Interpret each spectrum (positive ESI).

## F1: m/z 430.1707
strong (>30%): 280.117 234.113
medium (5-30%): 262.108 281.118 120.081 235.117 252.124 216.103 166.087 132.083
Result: Ion C19H28NO10+, likely [M+H]+ of C19H27NO10; structure open. Confidence 0.92. Observed at 38 s.
Fragment ions: 120.081 C8H10N+ | 166.087 C9H12NO2+ | 216.103 C13H14NO2+ | 234.113 C13H16NO3+ | 252.124 C13H18NO4+ | 262.108 C14H16NO4+

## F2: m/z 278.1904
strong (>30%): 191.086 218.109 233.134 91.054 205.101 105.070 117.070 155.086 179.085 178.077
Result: Composition C20H24N+; not identified further. Class: Dibenzocycloheptenes. Confidence 1.00. Observed at 47 s.
Fragment ions: 91.054 C7H7+ | 105.070 C8H9+ | 117.070 C9H9+ | 155.086 C12H11+ | 178.077 C14H10+• | 179.085 C14H11+ | 191.086 C15H11+ | 205.101 C16H13+ | 218.109 C17H14+• | 233.134 C18H17+

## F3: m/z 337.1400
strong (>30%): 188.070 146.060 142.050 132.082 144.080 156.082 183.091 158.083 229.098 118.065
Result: Ion C16H21N2O6+, likely [M+H]+ of C16H20N2O6; structure open. Confidence 0.93. Observed at 53 s.
Fragment ions: 118.065 C8H8N+ | 132.082 C9H10N+ | 142.050 C6H8NO3+ | 146.060 C9H8NO+ | 156.082 C11H10N+ | 183.091 C12H11N2+ | 188.070 C11H10NO2+ | 229.098 C13H13N2O2+
Possible structures for C16H20N2O6 [M+H]+ (probability): NC(Cc1cn(C2OCC(O)C(O)C2O)c2ccccc12)C(=O)O (11%) | NC(Cc1cn(C2OC(CO)C(O)C2O)c2ccccc12)C(=O)O (in silico) (9%) | O=C(O)C1Cc2c([nH]c3ccccc23)C(C(O)C(O)C(O)CO)N1 (8%) | NC(Cc1c(C2OCC(O)C(O)C2O)[nH]c2ccccc12)C(=O)O (7%) | none of these (65%)

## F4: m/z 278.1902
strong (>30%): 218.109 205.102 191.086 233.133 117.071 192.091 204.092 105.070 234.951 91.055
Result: Composition C20H24N+; not identified further. Class: Dibenzocycloheptenes. Confidence 1.00. Observed at 80 s.
Fragment ions: 91.055 C7H7+ | 105.070 C8H9+ | 117.071 C9H9+ | 191.086 C15H11+ | 205.102 C16H13+ | 218.109 C17H14+• | 233.133 C18H17+

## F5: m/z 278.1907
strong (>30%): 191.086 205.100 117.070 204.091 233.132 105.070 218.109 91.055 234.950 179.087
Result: Composition C20H24N+; not identified further. Class: Dibenzocycloheptenes. Confidence 1.00. Observed at 111 s.
Fragment ions: 91.055 C7H7+ | 105.070 C8H9+ | 117.070 C9H9+ | 191.086 C15H11+ | 218.109 C17H14+• | 233.132 C18H17+

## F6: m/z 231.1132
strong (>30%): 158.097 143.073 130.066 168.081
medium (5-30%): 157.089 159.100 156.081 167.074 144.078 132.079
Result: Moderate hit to Tetrahydroharman-3-carboxylic acid, CC1NC(C(=O)O)Cc2c1[nH]c1ccccc21; C13H14N2O2 as [M+H]+. The formula is firmer than the structure. Belongs to Alkaloids and derivatives / Harmala alkaloids. Observed at 111 s.
Fragment ions: 130.066 C9H8N+ | 143.073 C10H9N+• | 156.081 C11H10N+ | 157.089 C11H11N+• | 158.097 C11H12N+ | 167.074 C12H9N+• | 168.081 C12H10N+

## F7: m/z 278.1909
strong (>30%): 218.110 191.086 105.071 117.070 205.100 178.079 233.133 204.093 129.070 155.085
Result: Composition C20H24N+; not identified further. Class: Dibenzocycloheptenes. Confidence 1.00. Observed at 112 s.
Fragment ions: 105.071 C8H9+ | 117.070 C9H9+ | 129.070 C10H9+ | 155.085 C12H11+ | 178.079 C14H10+• | 191.086 C15H11+ | 204.093 C16H12+• | 218.110 C17H14+• | 233.133 C18H17+

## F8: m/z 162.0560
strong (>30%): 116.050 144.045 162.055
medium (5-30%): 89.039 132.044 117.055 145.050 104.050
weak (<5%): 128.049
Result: Ion C9H8NO2+, likely [M+H]+ of C9H7NO2; structure open. Class: Quinolines and derivatives. Confidence 0.96. Observed at 154 s.
Fragment ions: 89.039 C7H5+ | 104.050 C7H6N+ | 116.050 C8H6N+ | 132.044 C8H6NO+ | 144.045 C9H6NO+ | 162.055 C9H8NO2+ precursor

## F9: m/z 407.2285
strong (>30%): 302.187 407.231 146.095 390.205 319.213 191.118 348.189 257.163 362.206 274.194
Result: Composition C20H31N4O5+; not identified further. Class: Carboxylic acids and derivatives. Confidence 0.99. Observed at 164 s.
Fragment ions: 191.118 C11H15N2O+ | 302.187 C17H24N3O2+ | 319.213 C17H27N4O2+ | 362.206 C19H28N3O4+ | 390.205 C20H28N3O5+ | 407.231 C20H31N4O5+ precursor

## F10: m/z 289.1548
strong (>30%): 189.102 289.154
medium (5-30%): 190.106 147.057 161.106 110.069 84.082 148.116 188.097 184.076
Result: Ion C16H21N2O3+, likely [M+H]+ of C16H20N2O3; structure open. Confidence 0.93. Observed at 171 s.
Fragment ions: 84.082 C5H10N+ | 184.076 C12H10NO+ | 189.102 C11H13N2O+ | 289.154 C16H21N2O3+ precursor

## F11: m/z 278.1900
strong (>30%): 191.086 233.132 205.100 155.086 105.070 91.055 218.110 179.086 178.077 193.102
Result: Composition C20H24N+; not identified further. Class: Dibenzocycloheptenes. Confidence 1.00. Observed at 177 s.
Fragment ions: 91.055 C7H7+ | 105.070 C8H9+ | 155.086 C12H11+ | 179.086 C14H11+ | 191.086 C15H11+ | 193.102 C15H13+ | 218.110 C17H14+• | 233.132 C18H17+

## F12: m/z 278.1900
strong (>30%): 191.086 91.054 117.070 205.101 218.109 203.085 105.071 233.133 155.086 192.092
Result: Composition C20H24N+; not identified further. Class: Dibenzocycloheptenes. Confidence 1.00. Observed at 208 s.
Fragment ions: 91.054 C7H7+ | 105.071 C8H9+ | 117.070 C9H9+ | 155.086 C12H11+ | 191.086 C15H11+ | 205.101 C16H13+ | 218.109 C17H14+• | 233.133 C18H17+

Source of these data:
Organism or sample type: Mus musculus
Mass spectrometer: maXis
This injection: treatment stage: Treatment; treatment: HMO in drinking water; method: C18 reverse phase, positive ESI LC-MS/MS; time: day of treatment: d5; material: feces
MassIVE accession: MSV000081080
